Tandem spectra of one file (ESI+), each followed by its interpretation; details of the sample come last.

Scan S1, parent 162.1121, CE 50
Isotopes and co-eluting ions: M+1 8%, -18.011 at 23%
43.0180 (5) (C2H3O+)
58.0651 (9) (C3H8N+)
59.0493 (5) (C3H7O+)
59.0729 (11)
60.0808 (14) (C3H10N+)
61.0284 (13) (C2H5O2+)
71.0127 (4) (C3H3O2+)
88.0607 (4)
102.0915 (5) (C5H12NO+)
162.1123 (100) (C7H16NO3+ (precursor))
ID: The ion is C7H16NO3+. Likely class: Organonitrogen compounds. Elutes at 7.2 min.

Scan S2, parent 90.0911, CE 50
44.0494 (100) (C2H6N+)
72.0805 (38) (C4H10N+)
90.0912 (38) (C4H12NO+ (precursor))
ID: Likely formula C4H11NO ([M+H]+, ion C4H12NO+). Elutes at 7.2 min.
Structure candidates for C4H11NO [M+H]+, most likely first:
- Dimethylethanolamine, CN(C)CCO (0.38)
- 2-(ethylamino)ethanol, CCNCCO (0.12)
- 3-(methylamino)propan-1-ol, CNCCCO (0.04)
- something else (0.46)

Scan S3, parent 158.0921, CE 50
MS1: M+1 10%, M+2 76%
70.0653 (69) (C4H8N+)
72.0810 (13) (C4H10N+)
112.0866 (79) (C5H10N3+)
158.0928 (100) (C6H12N3O2+ (precursor))
ID: Likely formula C6H11N3O2 ([M+H]+, ion C6H12N3O2+). Elutes at 7.2 min.

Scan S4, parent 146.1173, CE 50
43.0178 (4)
58.0653 (9) (C3H8N+)
60.0808 (8) (C3H10N+)
72.0807 (100) (C4H10N+)
75.0917 (5)
84.0809 (5) (C5H10N+)
87.0436 (13) (C4H7O2+)
100.0759 (7) (C5H10NO+)
112.1122 (16)
129.1388 (7)
146.1174 (13) (C7H16NO2+ (precursor))
ID: The ion is C7H16NO2+. Elutes at 7.2 min.

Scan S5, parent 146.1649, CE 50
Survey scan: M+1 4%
58.0652 (8) (C3H8N+)
60.0807 (8)
72.0807 (100) (C4H10N+ (piece *CCCCN))
75.0916 (6) (C3H11N2+)
84.0809 (10)
86.0961 (3)
87.0438 (17)
100.0760 (9)
112.1118 (21)
114.8474 (3)
129.1387 (6) (C7H17N2+)
146.1658 (8) (C7H20N3+ (precursor))
ID: C7H19N3, seen as [M+H]+. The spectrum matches spermidine, NCCCCNCCCN (MSI level 2). Elutes at 7.2 min.

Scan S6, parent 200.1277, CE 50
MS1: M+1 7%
55.9642 (26)
84.0807 (29) (C5H10N+)
140.1073 (26) (C8H14NO+)
197.2291 (23)
200.1284 (100) (C10H18NO3+ (precursor))
ID: The ion is C10H18NO3+. Elutes at 7.2 min.

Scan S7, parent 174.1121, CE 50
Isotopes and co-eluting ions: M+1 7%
44.9039 (3)
58.0650 (12) (C3H8N+)
108.0765 (3)
114.0913 (27) (C6H12NO+)
142.0861 (3) (C7H12NO2+)
174.1124 (100) (C8H16NO3+ (precursor))
ID: Likely formula C8H15NO3 ([M+H]+, ion C8H16NO3+). Elutes at 7.2 min.
Structure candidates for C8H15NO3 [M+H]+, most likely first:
- 6-Acetamidohexanoic acid, CC(=O)NCCCCCC(=O)O (0.06)
- CC1OC(O)=CC(O)C1N(C)C (in silico) (0.04)
- something else (0.90)

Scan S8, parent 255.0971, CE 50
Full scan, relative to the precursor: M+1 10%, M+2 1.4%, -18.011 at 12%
57.0338 (8) (C3H5O+)
106.0289 (9) (C6H4NO+)
123.0552 (100) (C6H7N2O+)
146.9301 (9)
ID: Nicotinamide riboside, NC(=O)c1ccc[n+](C2OC(CO)C(O)C2O)c1; C11H15N2O5, [M]+. No standard was run. Elutes at 7.2 min.
Structure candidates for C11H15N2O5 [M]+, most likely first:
- Nicotinamide riboside, NC(=O)c1ccc[n+](C2OC(CO)C(O)C2O)c1 (0.92)
- something else (0.08)

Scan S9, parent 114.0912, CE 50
43.0178 (10) (C2H3O+)
44.0494 (100) (C2H6N+)
72.0808 (30) (C4H10N+)
86.0714 (7)
114.0916 (28) (C6H12NO+ (precursor))
ID: The ion is C6H12NO+. Elutes at 7.2 min.

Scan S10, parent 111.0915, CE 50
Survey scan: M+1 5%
42.0338 (1)
70.0651 (18) (C4H8N+)
81.0829 (1)
111.0916 (100) (C6H11N2+ (precursor))
ID: The ion is C6H11N2+. Elutes at 7.2 min.

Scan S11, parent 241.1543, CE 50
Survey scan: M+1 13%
58.0650 (23) (C3H8N+)
70.0650 (3) (C4H8N+)
84.0807 (9) (C5H10N+)
98.0965 (1) (C6H12N+)
128.1069 (4) (C7H14NO+)
144.1020 (1) (C7H14NO2+)
168.1019 (1) (C9H14NO2+)
196.0968 (6) (C10H14NO3+)
213.1592 (1)
241.1545 (100) (C12H21N2O3+ (precursor))
ID: The ion is C12H21N2O3+. Likely class: Carboxylic acids and derivatives. Elutes at 7.2 min.
Structure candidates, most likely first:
- N,N-dimethyl-prolyl-proline, C[N+]1(C)CCCC1C(=O)N1CCCC1C(=O)O as [M]+ (0.30)
- CN(C)CCC=CC(=O)N1CCCC1C(=O)O as [M+H]+ (in silico) (0.03)
- something else (0.67)

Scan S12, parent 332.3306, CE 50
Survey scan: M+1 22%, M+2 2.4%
58.0650 (39) (C3H8N+)
73.9920 (1)
91.0541 (100) (C7H7+)
108.0606 (1)
127.0768 (1)
240.2683 (24) (C16H34N+)
332.3307 (75) (C23H42N+ (precursor))
ID: The ion is C23H42N+. Elutes at 7.2 min.

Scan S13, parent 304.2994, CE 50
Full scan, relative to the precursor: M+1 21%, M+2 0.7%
58.0650 (38) (C3H8N+)
88.9400 (3)
91.0541 (100) (C7H7+)
212.2369 (21) (C14H30N+)
304.2998 (62) (C21H38N+ (precursor))
ID: [M]+ of C21H38N: Benzododecinium, CCCCCCCCCCCC[N+](C)(C)Cc1ccccc1, or an isomer much like it. Elutes at 7.2 min.
Structure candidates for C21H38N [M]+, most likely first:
- Benzododecinium, CCCCCCCCCCCC[N+](C)(C)Cc1ccccc1 (0.97)
- something else (0.03)

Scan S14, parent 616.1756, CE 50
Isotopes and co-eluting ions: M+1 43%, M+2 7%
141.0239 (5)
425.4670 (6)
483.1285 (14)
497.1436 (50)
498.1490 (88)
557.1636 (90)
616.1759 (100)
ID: No confident match or formula. Elutes at 7.2 min.

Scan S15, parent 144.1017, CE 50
49.9896 (7)
54.9643 (6)
58.0652 (10) (C3H8N+)
72.0807 (32) (C4H10N+)
90.8748 (7)
100.9185 (7)
144.1016 (100) (C7H14NO2+ (precursor))
ID: The ion is C7H14NO2+. Elutes at 7.2 min.

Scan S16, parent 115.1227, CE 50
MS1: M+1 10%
44.0494 (5) (C2H6N+)
55.0541 (28) (C4H7+)
70.0652 (17) (C4H8N+)
72.0807 (100) (C4H10N+)
75.9979 (4)
87.0923 (5) (C4H11N2+)
98.0962 (5) (C6H12N+)
115.1228 (10) (C6H15N2+ (precursor))
ID: Likely formula C6H14N2 ([M+H]+, ion C6H15N2+). Elutes at 7.3 min.
Structure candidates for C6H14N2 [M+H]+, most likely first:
- 2,4,5-trimethylimidazolidine, CC1NC(C)C(C)N1 (0.05)
- 2-methyl-1,3-diazepane, CC1NCCCCN1 (0.04)
- N'-ethenylbutane-1,4-diamine, C=CNCCCCN (0.04)
- 2-(aziridin-1-yl)-2-methylpropan-1-amine, CC(C)(CN)N1CC1 (0.03)
- something else (0.84)

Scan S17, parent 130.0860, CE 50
41.0385 (21) (C3H5+)
57.0698 (100) (C4H9+)
74.0963 (45) (C4H12N+)
83.9946 (6)
84.0805 (34) (C5H10N+)
130.0864 (12) (C6H12NO2+ (precursor))
ID: Likely formula C6H11NO2 ([M+H]+, ion C6H12NO2+). Elutes at 7.3 min.
Structure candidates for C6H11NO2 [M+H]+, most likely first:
- Pipecolic acid, O=C(O)C1CCCCN1 (0.21)
- 2-imino-4-methylpentanoic acid, CC(C)CC(=N)C(=O)O (0.03)
- something else (0.76)

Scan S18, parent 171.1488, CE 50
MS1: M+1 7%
46.0652 (74) (C2H8N+)
55.0542 (31) (C4H7+)
72.0444 (100) (C3H6NO+)
89.0710 (85) (C3H9N2O+)
171.1495 (54) (C9H19N2O+ (precursor))
ID: 3-Cyclohexyl-1,1-dimethylurea, CN(C)C(=O)NC1CCCCC1; C9H18N2O, [M+H]+. No standard was run. Elutes at 7.3 min.
Structure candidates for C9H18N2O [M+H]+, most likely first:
- 3-Cyclohexyl-1,1-dimethylurea, CN(C)C(=O)NC1CCCCC1 (0.92)
- something else (0.08)

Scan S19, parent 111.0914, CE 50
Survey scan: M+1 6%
41.0385 (1) (C3H5+)
42.0337 (2) (C2H4N+)
43.0542 (1) (C3H7+)
58.0603 (1)
70.0651 (21) (C4H8N+)
111.0915 (100) (C6H11N2+ (precursor))
ID: The ion is C6H11N2+. Elutes at 7.3 min.

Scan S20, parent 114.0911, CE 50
44.0494 (100) (C2H6N+)
72.0808 (28) (C4H10N+)
86.0597 (9) (C4H8NO+)
114.0916 (25) (C6H12NO+ (precursor))
ID: The ion is C6H12NO+. Elutes at 7.3 min.

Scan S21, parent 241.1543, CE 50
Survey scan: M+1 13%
58.0650 (21) (C3H8N+)
70.0650 (3) (C4H8N+)
84.0806 (9) (C5H10N+)
98.0965 (1) (C6H12N+)
128.1067 (4) (C7H14NO+)
144.1020 (1) (C7H14NO2+)
168.1015 (1) (C9H14NO2+)
196.0964 (6) (C10H14NO3+)
241.1544 (100) (C12H21N2O3+ (precursor))
ID: The ion is C12H21N2O3+. Elutes at 7.3 min.
Structure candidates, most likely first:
- N,N-dimethyl-prolyl-proline, C[N+]1(C)CCCC1C(=O)N1CCCC1C(=O)O as [M]+ (0.30)
- CN(C)CCC=CC(=O)N1CCCC1C(=O)O as [M+H]+ (in silico) (0.03)
- something else (0.67)

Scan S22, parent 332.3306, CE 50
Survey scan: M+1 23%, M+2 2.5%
58.0650 (38) (C3H8N+)
91.0541 (100) (C7H7+)
144.0703 (1)
206.7712 (1)
213.8136 (1)
240.2681 (22) (C16H34N+)
332.3308 (50) (C23H42N+ (precursor))
ID: The ion is C23H42N+. Likely class: Benzene and substituted derivatives. Elutes at 7.3 min.

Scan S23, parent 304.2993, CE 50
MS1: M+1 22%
58.0650 (33) (C3H8N+)
91.0541 (100) (C7H7+)
122.8790 (2)
200.1943 (3)
212.2372 (25) (C14H30N+)
304.2997 (57) (C21H38N+ (precursor))
ID: The ion is C21H38N+. Elutes at 7.3 min.

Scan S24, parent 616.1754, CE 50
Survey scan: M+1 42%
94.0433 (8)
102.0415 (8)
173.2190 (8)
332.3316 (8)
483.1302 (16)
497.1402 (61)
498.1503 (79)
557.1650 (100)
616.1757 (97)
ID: Unknown. Elutes at 7.3 min.

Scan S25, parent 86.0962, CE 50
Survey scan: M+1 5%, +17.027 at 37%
44.0495 (50) (C2H6N+)
69.0699 (28) (C5H9+)
86.0965 (100) (C5H12N+ (precursor))
ID: The ion is C5H12N+. Possibly formed in the source. Elutes at 7.3 min.

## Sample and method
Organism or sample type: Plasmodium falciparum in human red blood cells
MS platform: Thermo Orbitrap Exploris 240
Strain: PfD7-GFP
Dose: 41 µM
Time: 8 h
Material: red blood cells
Health: infected
This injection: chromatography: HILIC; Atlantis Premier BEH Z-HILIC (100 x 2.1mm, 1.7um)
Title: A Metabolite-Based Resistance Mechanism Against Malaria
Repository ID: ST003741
